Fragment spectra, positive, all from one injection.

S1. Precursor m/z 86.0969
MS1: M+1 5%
(56.0504 373) [C3H6N+ loss of C2H6]; (57.0582 1276); (58.0660 371) [C3H8N+ loss of C2H4]
(67.0550 86); (69.0706 6870) [C5H9+ loss of NH3]; (70.0658 235)
(70.0740 386); (84.0814 71); (86.0970 10000) [precursor]
Annotation: The ion is C5H12N+. May be an in-source fragment. It comes off at 287 s. Collision energy 30.

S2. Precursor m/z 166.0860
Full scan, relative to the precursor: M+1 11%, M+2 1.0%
(103.0545 157) [C8H7+ loss of CH5NO2]; (107.0494 117) [C7H7O+ loss of C2H5NO]; (120.0809 10000) [C8H10N+ loss of CH2O2]
(121.0842 945); (131.0491 329) [C9H7O+ loss of H2O + NH3]; (149.0596 246) [C9H9O2+ loss of NH3]
(166.0860 817) [precursor]
Annotation: Level 2: Phenylalanine | C9H11NO2 | [M+H]+ | NC(Cc1ccccc1)C(=O)O. Belongs to Organic acids and derivatives > Carboxylic acids and derivatives. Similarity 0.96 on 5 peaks. It comes off at 283 s. Collision energy 30.

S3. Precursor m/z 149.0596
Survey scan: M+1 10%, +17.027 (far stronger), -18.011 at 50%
(56.0503 1594); (74.0243 967); (78.9677 3025)
(79.0548 2827) [C6H7+ loss of C3H2O2]; (93.0703 795) [C7H9+ loss of C2O2]; (102.0375 1814)
(102.0553 1298); (103.0545 10000) [C8H7+ loss of CH2O2]; (104.0442 820)
(104.0531 2810); (104.0578 862); (107.0494 7485) [C7H7O+ loss of C2H2O]
(131.0490 1897) [C9H7O+ loss of H2O]; (133.0317 2266)
Annotation: C9H9O2+; most likely C9H8O2 as [M+H]+. No structure assigned. It comes off at 284 s. Collision energy 30.

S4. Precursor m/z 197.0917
(81.0453 1385) [C4H5N2+]; (87.0446 2456) [C4H7O2+]; (110.0603 2556) [C6H8NO+ loss of C3H5NO2]
(122.0714 3965); (136.0756 10000) [C8H10NO+ loss of CH3NO2]; (138.0662 1214)
(154.0861 4032) [C8H12NO2+ loss of HNCO]; (162.0548 1796) [C9H8NO2+ loss of H2O + NH3]; (167.0926 2090)
(179.0814 1448) [C9H11N2O2+ loss of H2O]; (181.0599 1396); (195.0875 5121)
(195.1125 1647); (197.0920 4372) [precursor]
Annotation: The ion is C9H13N2O3+. It comes off at 285 s. Collision energy 30.

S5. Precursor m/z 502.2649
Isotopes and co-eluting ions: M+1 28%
(72.0815 4495) [C4H10N+]; (84.0813 2382) [C5H10N+]; (116.0707 10000) [C5H10NO2+]
(120.0808 5605) [C8H10N+]; (129.1022 4768) [C6H13N2O+]; (222.1234 4241) [C11H16N3O2+]
(231.1489 1995) [C14H19N2O+]; (240.1338 7344) [C11H18N3O3+]; (263.1385 5249) [C14H19N2O3+]
(268.0922 1882) [C11H14N3O5+]; (359.2071 2776) [C19H27N4O3+]; (369.1914 5776) [C20H25N4O3+]
(387.2019 8394) [C20H27N4O4+]; (388.2050 2114)
Annotation: C25H36N5O6+; most likely C25H35N5O6 as [M+H]+. No structure assigned. It comes off at 285 s. Collision energy 30.
Possible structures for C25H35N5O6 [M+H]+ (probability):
NCCCCC(NC(=O)C1CCC(=O)N1)C(=O)NC(Cc1ccccc1)C(=O)N1CCCC1C(=O)O (in silico) (0.20)
other (0.80)

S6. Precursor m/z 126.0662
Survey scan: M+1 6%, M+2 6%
(81.0453 61) [C4H5N2+ loss of CH3NO]; (82.0657 142); (83.0609 124) [C4H7N2+ loss of HNCO]
(86.0970 152); (99.0557 58) [C4H7N2O+ loss of HCN]; (108.0447 75)
(108.0559 98) [C5H6N3+ loss of H2O]; (109.0399 222) [C5H5N2O+ loss of NH3]; (126.0663 10000) [precursor]
Annotation: C5H8N3O+; most likely C5H7N3O as [M+H]+. No structure assigned. Class: Diazines. It comes off at 286 s. Collision energy 30.
Possible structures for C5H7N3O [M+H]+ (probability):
5-methylcytosine, Cc1cnc(=O)[nH]c1N (0.12)
1-Methylcytosine, Cn1ccc(N)nc1=O (0.06)
other (0.82)

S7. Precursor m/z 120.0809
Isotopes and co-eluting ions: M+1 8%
(72.0815 83); (91.0547 117) [C7H7+ loss of CH3N]; (93.0703 540) [C7H9+ loss of HCN]
(103.0546 1305) [C8H7+ loss of NH3]; (104.0579 133); (118.0653 61)
(118.0865 127); (120.0809 10000) [precursor]
Annotation: The ion is C8H10N+. It comes off at 287 s. Collision energy 30.

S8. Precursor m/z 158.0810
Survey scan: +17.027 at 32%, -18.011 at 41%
(70.0659 4067) [C4H8N+ loss of C3H4O3]; (72.0815 1650) [C4H10N+ loss of C3H2O3]; (86.0606 1609) [C4H8NO+ loss of C3H4O2]
(98.0604 2241) [C5H8NO+ loss of C2H4O2]; (112.0759 2629) [C6H10NO+ loss of CH2O2]; (113.0712 5151)
(113.1075 2179); (114.0552 1608) [C5H8NO2+ loss of C2H4O]; (115.0868 1532)
(116.0708 3796) [C5H10NO2+ loss of C2H2O]; (140.0705 10000) [C7H10NO2+ loss of H2O]; (141.0004 2104)
(141.0658 1445); (158.0812 3843) [precursor]
Annotation: C7H12NO3+; most likely C7H11NO3 as [M+H]+. No structure assigned. It comes off at 283 s. Collision energy 30.

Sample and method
Source: Mus musculus gut microbiota
MS platform: Thermo Q Exactive Orbitrap
Material: culture medium of fecal microbiota
Dose: 4 g/L
Treatment: 13C-cellulose
Method: HILIC positive mode
Time: 24 h
Sample metadata: matrix: Media
Study: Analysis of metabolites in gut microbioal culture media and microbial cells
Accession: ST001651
